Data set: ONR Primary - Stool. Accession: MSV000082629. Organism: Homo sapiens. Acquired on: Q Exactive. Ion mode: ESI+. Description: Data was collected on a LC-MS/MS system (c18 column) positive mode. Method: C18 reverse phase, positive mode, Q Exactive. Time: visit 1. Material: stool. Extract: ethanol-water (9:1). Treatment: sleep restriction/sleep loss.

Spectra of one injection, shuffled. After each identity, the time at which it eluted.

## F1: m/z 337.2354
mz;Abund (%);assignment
67.055;24.55;C5H7+
69.070;23.81;C5H9+
71.086;36.18;C5H11+
81.070;54.99;C6H9+
93.070;39.27;C7H9+
95.086;41.94;C7H11+
99.044;37.95;C5H7O2+
99.080;31.40;C6H11O+
107.085;23.75;C8H11+
109.101;34.56;C8H13+
125.096;21.86;
133.101;23.75;C10H13+
319.226;23.32;C20H31O3+
337.235;100.00;C20H33O4+ precursor
Annotation: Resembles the [M+H]+ spectrum of FA 18:3;O (m/z 295.2268); the precursor differs by +C2H2O. So [M+H]+ of C20H32O4. The formula is firmer than the structure. RT 6.0 min.

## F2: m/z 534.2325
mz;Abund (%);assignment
105.033;13.07;C7H5O+
113.060;3.99;
125.096;3.71;
149.060;100.00;C9H9O2+
193.086;17.59;C11H13O3+
Annotation: Ion C27H36NO10+, likely [M+NH4]+ of C27H32O10; structure open. RT 6.2 min.
Ranked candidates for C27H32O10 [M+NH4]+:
- O=C(CCCC(=O)OCCOCCOC(=O)c1ccccc1)OCCOCCOC(=O)c1ccccc1 (in silico), p=0.17
- CC(CC(=O)OCCOCCOC(=O)c1ccccc1)C(=O)OCCOCCOC(=O)c1ccccc1 (in silico), p=0.03
- other, p=0.80

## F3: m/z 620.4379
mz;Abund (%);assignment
57.070;45.26;C4H9+
87.044;16.11;C4H7O2+
89.060;100.00;C4H9O2+
93.070;8.79;C7H9+
97.101;11.60;
121.065;21.01;C8H9O+
125.096;10.83;
133.086;42.77;C6H13O3+
147.080;14.37;C10H11O+
149.096;9.47;C10H13O+
165.091;16.72;C10H13O2+
177.112;7.75;C8H17O4+
233.190;23.54;C16H25O+
277.216;27.51;C18H29O2+
Annotation: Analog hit: Nonoxynol-9 | CCCCCCCCCc1ccc(OCCOCCOCCOCCOCCOCCOCCOCCOCCO)cc1 | [M+NH4]+ | delta -14.0157 | -CH2. Formula C32H58O10, [M+NH4]+. Likely change: one CH2 fewer (demethylated form or lower homolog). The scaffold is a hypothesis. RT 6.4 min.

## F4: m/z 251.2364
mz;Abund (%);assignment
57.034;32.54;C3H5O+
57.070;36.77;C4H9+
67.055;48.61;C5H7+
69.070;53.03;C5H9+
71.086;40.80;C5H11+
81.070;77.64;C6H9+
93.070;34.01;C7H9+
95.085;100.00;C7H11+
97.101;29.76;C7H13+
109.101;50.24;C8H13+
121.101;34.08;
139.112;28.34;C9H15O+
169.159;47.56;C11H21O+
251.237;99.80;C17H31O+ precursor
Annotation: Composition C17H31O+; not identified further. RT 6.8 min.

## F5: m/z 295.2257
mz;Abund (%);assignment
57.070;64.45;C4H9+
67.054;48.95;C5H7+
69.070;35.79;C5H9+
81.070;60.16;C6H9+
93.070;52.83;C7H9+
95.049;41.36;C6H7O+
95.085;56.88;C7H11+
107.086;38.26;C8H11+
109.101;37.72;C8H13+
127.112;35.47;C8H15O+
133.101;42.68;C10H13+
151.112;85.64;C10H15O+
277.216;100.00;C18H29O2+
295.226;77.54;C18H31O3+ precursor
Annotation: Ion C18H31O3+, likely [M+H]+ of C18H30O3; structure open. RT 6.6 min.

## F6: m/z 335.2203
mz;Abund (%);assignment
67.055;27.83;C5H7+
71.086;35.86;
81.070;49.24;C6H9+
93.070;30.74;C7H9+
95.085;34.45;C7H11+
99.044;16.27;C5H7O2+
99.081;27.05;
107.086;30.59;C8H11+
109.101;27.34;C8H13+
111.081;26.29;C7H11O+
125.096;30.66;
151.112;33.18;C10H15O+
317.210;29.05;C20H29O3+
335.219;100.00;C20H31O4+ precursor
Annotation: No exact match. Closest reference: FA 18:3;O2 ([M+H-H2O]+ 293.2111), shifted by +42.0106 (+C2H2O). That gives C20H31O4+. The scaffold is a hypothesis. RT 6.4 min.

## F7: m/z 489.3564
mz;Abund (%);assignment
59.050;65.23;C3H7O+
81.070;41.28;C6H9+
93.070;100.00;C7H9+
99.080;30.59;C6H11O+
107.085;58.98;C8H11+
109.101;42.36;C8H13+
111.080;30.93;C7H11O+
119.085;32.03;C9H11+
121.101;30.27;
125.096;39.04;
127.112;54.93;C8H15O+
147.117;29.32;C11H15+
149.096;32.06;C10H13O+
155.107;33.25;C9H15O2+
Annotation: Composition C30H49O5+; not identified further. RT 6.4 min.

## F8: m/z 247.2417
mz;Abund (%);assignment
67.055;19.76;C5H7+
81.070;42.19;C6H9+
93.070;44.04;C7H9+
95.085;41.67;C7H11+
107.085;37.48;C8H11+
109.101;27.98;C8H13+
121.101;60.74;
123.117;16.09;C9H15+
124.087;47.56;
135.117;53.17;C10H15+
149.132;38.87;C11H17+
163.148;27.37;C12H19+
177.163;17.13;C13H21+
247.242;100.00;C18H31+ precursor
Annotation: Composition C18H31+; not identified further. RT 6.8 min.

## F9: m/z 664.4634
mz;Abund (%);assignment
57.070;50.73;C4H9+
87.044;22.00;C4H7O2+
89.060;100.00;C4H9O2+
95.085;11.90;C7H11+
121.065;27.93;C8H9O+
125.096;9.69;
133.086;62.26;C6H13O3+
147.080;12.26;C10H11O+
149.096;10.59;C10H13O+
165.091;13.15;C10H13O2+
177.113;16.38;C8H17O4+
184.073;9.39;
233.190;23.28;C16H25O+
277.215;28.98;C18H29O2+
Annotation: Ion C34H66NO11+, likely [M+NH4]+ of C34H62O11; structure open. RT 6.4 min.
Ranked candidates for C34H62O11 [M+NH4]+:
- Oxtoxynol-10, CC(C)(C)CC(C)(C)c1ccc(OCCOCCOCCOCCOCCOCCOCCOCCOCCOCCO)cc1, p=0.48
- CCCCCCCCc1ccc(OCCOCCOCCOCCOCCOCCOCCOCCOCCOCCO)cc1, p=0.10
- other, p=0.42

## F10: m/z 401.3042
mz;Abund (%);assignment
55.055;14.17;C4H7+
81.070;28.30;C6H9+
83.086;38.40;C6H11+
95.085;14.15;C7H11+
97.101;28.25;C7H13+
107.085;17.29;C8H11+
109.101;17.11;C8H13+
111.080;17.66;C7H11O+
125.096;27.56;
133.101;14.47;C10H13+
147.117;14.29;C11H15+
175.096;16.22;
189.112;14.10;
401.305;100.00;C26H41O3+ precursor
Annotation: Best ion formula, uncertain: C26H41O3+. RT 6.3 min.

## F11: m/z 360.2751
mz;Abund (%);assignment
60.045;43.41;C2H6NO+
81.070;6.35;C6H9+
88.039;13.51;C3H6NO2+
93.070;5.33;C7H9+
95.085;7.91;C7H11+
106.050;100.00;C3H8NO3+
107.085;6.49;C8H11+
109.065;5.08;C7H9O+
119.085;6.11;C9H11+
121.101;4.79;
123.080;6.52;
125.096;7.04;
145.101;4.95;C11H13+
149.096;5.86;C10H13O+
Annotation: Ion C19H38NO5+, likely [M+H]+ of C19H37NO5; structure open. RT 5.9 min.

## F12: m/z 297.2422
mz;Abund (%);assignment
57.070;40.99;C4H9+
67.055;57.28;C5H7+
69.070;48.00;C5H9+
71.086;50.44;C5H11+
79.054;37.13;C6H7+
81.070;100.00;C6H9+
83.086;37.92;C6H11+
93.070;54.59;C7H9+
95.086;77.49;C7H11+
107.086;47.58;C8H11+
109.101;37.67;C8H13+
111.080;42.63;C7H11O+
121.101;58.50;
153.091;37.77;C9H13O2+
Annotation: Composition C18H33O3+; not identified further. RT 6.0 min.

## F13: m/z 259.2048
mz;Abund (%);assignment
93.070;12.92;C7H9+
105.070;17.91;C8H9+
119.086;18.01;C9H11+
131.086;15.80;C10H11+
133.101;14.75;C10H13+
147.116;20.34;C11H15+
157.101;18.33;C12H13+
161.132;20.45;C12H17+
171.117;16.53;C13H15+
173.133;14.29;C13H17+
185.133;13.48;C14H17+
199.147;12.30;C15H19+
241.195;25.93;C18H25+
259.205;100.00;C18H27O+ precursor
Annotation: Composition C18H27O+; not identified further. RT 6.6 min.

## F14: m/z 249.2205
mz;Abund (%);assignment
67.054;33.57;C5H7+
69.070;40.26;C5H9+
81.034;36.30;C5H5O+
81.070;48.00;C6H9+
83.049;25.63;C5H7O+
93.070;33.62;C7H9+
95.049;41.46;C6H7O+
95.085;44.04;C7H11+
107.085;30.30;C8H11+
109.101;28.12;C8H13+
133.101;31.52;C10H13+
151.112;47.90;C10H15O+
163.112;29.05;C11H15O+
249.221;100.00;C17H29O+ precursor
Annotation: Composition C17H29O+; not identified further. RT 6.6 min.

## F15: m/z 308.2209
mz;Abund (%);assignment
67.054;24.39;C5H7+
71.086;39.38;C5H11+
79.054;16.64;C6H7+
81.070;36.67;C6H9+
93.070;15.48;C7H9+
95.085;34.40;C7H11+
97.101;16.32;C7H13+
99.080;26.78;C6H11O+
107.086;23.94;C8H11+
109.101;18.93;C8H13+
164.107;51.07;C10H14NO+
192.138;100.00;C12H18NO+
290.211;70.02;C18H28NO2+
308.223;15.36;C18H30NO3+ precursor
Annotation: Composition C18H30NO3+; not identified further. RT 6.1 min.

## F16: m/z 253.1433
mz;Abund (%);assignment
67.055;27.17;C5H7+
69.070;16.76;C5H9+
71.086;15.47;C5H11+
81.070;39.04;C6H9+
91.054;25.15;C7H7+
93.070;21.36;C7H9+
95.085;39.04;C7H11+
105.070;18.74;C8H9+
107.086;19.95;C8H11+
109.101;47.90;C8H13+
123.117;15.21;C9H15+
133.101;53.52;C10H13+
151.112;28.71;C10H15O+
253.142;100.00;C14H21O4+ precursor
Annotation: Composition C14H21O4+; not identified further. RT 6.3 min.

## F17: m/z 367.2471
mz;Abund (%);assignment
57.070;29.74;
67.055;45.65;C5H7+
81.070;40.23;C6H9+
93.070;42.46;C7H9+
95.049;32.76;C6H7O+
95.085;62.40;C7H11+
107.085;36.06;C8H11+
109.101;32.93;C8H13+
121.101;33.15;
123.080;31.86;
151.112;42.99;C10H15O+
165.127;40.48;C11H17O+
275.200;100.00;C18H27O2+
367.248;41.46;C21H35O5+ precursor
Annotation: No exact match. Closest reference: FA 18:2;O3 ([M+H-H2O]+ 311.2217), shifted by +56.0262 (+C3H4O). Ion formula C21H35O5+. The scaffold is a hypothesis. RT 6.3 min.

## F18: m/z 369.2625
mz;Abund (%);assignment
55.055;36.35;C4H7+
67.055;78.86;C5H7+
69.070;41.46;C5H9+
79.054;52.00;C6H7+
81.070;69.78;C6H9+
93.070;47.17;C7H9+
95.085;95.85;C7H11+
97.101;78.12;C7H13+
107.086;62.26;C8H11+
109.101;65.28;C8H13+
125.096;100.00;
151.112;45.75;C10H15O+
189.112;67.48;C9H17O4+
277.215;54.30;C18H29O2+
Annotation: Composition C21H37O5+; not identified further. RT 6.1 min.

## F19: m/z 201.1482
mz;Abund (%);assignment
57.034;26.46;C3H5O+
57.070;100.00;C4H9+
67.054;19.51;C5H7+
81.070;8.37;C6H9+
89.060;14.38;
95.086;6.98;C7H11+
109.101;28.74;C8H13+
127.112;28.74;C8H15O+
131.086;7.75;C10H11+
145.101;13.43;
145.123;13.39;C8H17O2+
159.117;12.62;
173.133;7.80;
201.148;47.75;C11H21O3+ precursor
Annotation: Composition C11H21O3+; not identified further. RT 6.4 min.

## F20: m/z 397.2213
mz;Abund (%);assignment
55.055;23.43;C4H7+
67.055;38.79;C5H7+
81.070;33.20;C6H9+
83.086;36.06;C6H11+
95.086;24.35;C7H11+
97.065;21.48;C6H9O+
97.101;83.74;C7H13+
107.086;39.53;C8H11+
109.101;31.71;C8H13+
125.096;100.00;
189.112;76.27;C9H17O4+
227.128;32.30;C12H19O4+
245.138;29.37;C12H21O5+
397.222;46.36;C21H33O7+ precursor
Annotation: Composition C21H33O7+; not identified further. This ion alone may not settle the call. RT 6.5 min.

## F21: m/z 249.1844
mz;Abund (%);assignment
81.070;29.81;C6H9+
93.070;30.40;C7H9+
95.086;30.03;C7H11+
105.070;41.65;C8H9+
107.086;36.67;C8H11+
109.065;26.27;C7H9O+
119.086;29.86;C9H11+
121.101;25.78;
123.080;45.78;
133.101;30.93;C10H13+
163.112;90.48;C11H15O+
189.127;24.84;C13H17O+
231.138;35.01;
249.185;100.00;C16H25O2+ precursor
Annotation: Composition C16H25O2+; not identified further. RT 5.9 min.

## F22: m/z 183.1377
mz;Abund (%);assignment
55.055;12.50;C4H7+
57.070;18.18;C4H9+
67.055;11.27;C5H7+
68.997;11.77;C3HO2+
69.070;11.18;C5H9+
71.013;72.12;C3H3O2+
81.034;6.74;C5H5O+
81.070;20.31;C6H9+
93.070;6.84;C7H9+
95.085;14.86;C7H11+
99.044;19.21;C5H7O2+
113.060;29.61;C6H9O2+
127.075;12.78;C7H11O2+
183.138;100.00;C11H19O2+ precursor
Annotation: Composition C11H19O2+; not identified further. RT 6.9 min.

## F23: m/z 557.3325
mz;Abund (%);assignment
55.055;21.80;C4H7+
57.070;28.42;C4H9+
71.086;24.19;C5H11+
79.054;17.29;C6H7+
81.070;19.54;C6H9+
83.086;19.26;C6H11+
89.059;43.75;C4H9O2+
97.101;67.48;C7H13+
107.085;21.84;C8H11+
123.080;19.41;
125.096;100.00;
133.086;27.03;C6H13O3+
189.111;48.73;C9H17O4+
227.128;36.30;C12H19O4+
Annotation: Composition C29H49O10+; not identified further. RT 6.7 min.

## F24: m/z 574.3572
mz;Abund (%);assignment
57.070;32.01;C4H9+
67.054;25.76;C5H7+
81.070;32.76;C6H9+
83.086;20.64;C6H11+
95.086;27.00;C7H11+
97.101;57.37;C7H13+
107.085;28.00;C8H11+
109.101;18.65;C8H13+
123.080;60.60;
125.096;93.07;
153.091;24.98;C9H13O2+
189.112;73.14;C9H17O4+
227.128;100.00;C12H19O4+
369.227;62.84;C20H33O6+
Annotation: Composition C29H52NO10+; not identified further. RT 6.7 min.

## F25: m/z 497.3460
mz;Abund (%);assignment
57.070;35.06;C4H9+
67.055;33.67;C5H7+
69.070;49.29;C5H9+
71.086;29.93;C5H11+
81.070;61.91;C6H9+
83.086;50.73;C6H11+
95.085;60.60;C7H11+
97.101;100.00;C7H13+
99.080;28.83;C6H11O+
107.086;37.94;C8H11+
109.101;30.83;C8H13+
121.101;36.99;
125.096;83.84;
189.112;31.76;C9H17O4+
Annotation: Best formula C28H48O7 as [M+H]+; not identified further. RT 6.8 min.

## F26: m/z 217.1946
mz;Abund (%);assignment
81.070;19.69;C6H9+
91.054;15.27;C7H7+
95.085;22.56;C7H11+
105.070;22.27;C8H9+
107.085;23.00;C8H11+
119.085;28.15;C9H11+
121.101;20.07;
133.101;41.16;C10H13+
135.117;23.12;C10H15+
147.117;32.71;C11H15+
159.117;16.49;C12H15+
161.132;26.07;C12H17+
175.148;17.38;C13H19+
217.195;100.00;C16H25+ precursor
Annotation: Composition C16H25+; not identified further. RT 6.2 min.

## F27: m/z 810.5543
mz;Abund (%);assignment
71.086;33.42;C5H11+
85.101;10.13;C6H13+
87.044;25.78;C4H7O2+
89.060;100.00;C4H9O2+
121.065;7.29;C8H9O+
125.096;8.91;
133.086;43.77;C6H13O3+
135.080;6.99;
177.112;9.17;C8H17O4+
227.129;7.93;
247.205;22.47;C17H27O+
291.232;12.66;C19H31O2+
376.966;6.86;
492.461;6.70;
Annotation: Ion C41H80NO14+, likely [M+NH4]+ of C41H76O14; structure open. RT 6.8 min.
Ranked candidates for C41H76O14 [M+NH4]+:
- CCCCCCCCCc1ccc(OCCOCCOCCOCCOCCOCCOCCOCCOCCOCCOCCOCCOCCO)cc1, p=0.44
- CCCCCC(C)(CC)c1ccc(OCCOCCOCCOCCOCCOCCOCCOCCOCCOCCOCCOCCOCCO)cc1, p=0.04
- CCCCCCC(C)(C)c1ccc(OCCOCCOCCOCCOCCOCCOCCOCCOCCOCCOCCOCCOCCO)cc1, p=0.04
- CCC(C)CCC(CC)c1ccc(OCCOCCOCCOCCOCCOCCOCCOCCOCCOCCOCCOCCOCCO)cc1, p=0.03
- other, p=0.45

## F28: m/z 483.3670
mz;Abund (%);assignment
55.055;29.61;C4H7+
57.070;41.92;C4H9+
67.054;25.12;C5H7+
71.086;40.62;C5H11+
81.070;34.94;C6H9+
83.086;49.61;C6H11+
85.101;22.62;C6H13+
95.085;38.89;C7H11+
97.101;100.00;C7H13+
107.085;25.95;C8H11+
125.096;98.29;
189.112;64.01;C9H17O4+
227.128;24.74;C12H19O4+
483.372;36.38;C28H51O6+ precursor
Annotation: Ion C28H51O6+; neutral C28H50O6, RDBE 4; structure open. RT 6.6 min.

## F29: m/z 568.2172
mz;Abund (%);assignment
105.033;14.95;C7H5O+
149.060;100.00;C9H9O2+
150.063;3.70;
193.086;18.18;C11H13O3+
Annotation: Ion C30H34NO10+, likely [M+NH4]+ of C30H30O10; structure open. RT 6.5 min.
Ranked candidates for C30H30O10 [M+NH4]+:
- O=C(OCCOCCOC(=O)c1ccccc1C(=O)OCCOCCOC(=O)c1ccccc1)c1ccccc1 (in silico), p=0.19
- other, p=0.81

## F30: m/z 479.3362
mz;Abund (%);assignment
55.055;30.44;C4H7+
67.055;42.24;C5H7+
81.070;68.26;C6H9+
83.086;29.08;C6H11+
93.070;33.01;C7H9+
95.085;58.06;C7H11+
97.101;62.89;C7H13+
107.085;46.14;C8H11+
109.101;35.84;C8H13+
119.085;25.61;C9H11+
121.101;26.34;
123.080;28.69;
125.096;100.00;
189.112;24.26;C9H17O4+
Annotation: Composition C28H47O6+; not identified further. RT 6.4 min.

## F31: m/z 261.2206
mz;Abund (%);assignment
67.055;25.88;C5H7+
79.054;28.39;C6H7+
81.070;40.87;C6H9+
93.070;50.93;C7H9+
95.085;36.79;C7H11+
105.070;24.87;C8H9+
107.085;39.67;C8H11+
119.085;31.69;C9H11+
121.101;43.63;
131.085;28.56;C10H11+
135.117;27.29;C10H15+
145.101;28.98;C11H13+
243.210;36.33;C18H27+
261.221;100.00;C18H29O+ precursor
Annotation: Composition C18H29O+; not identified further. RT 5.9 min.
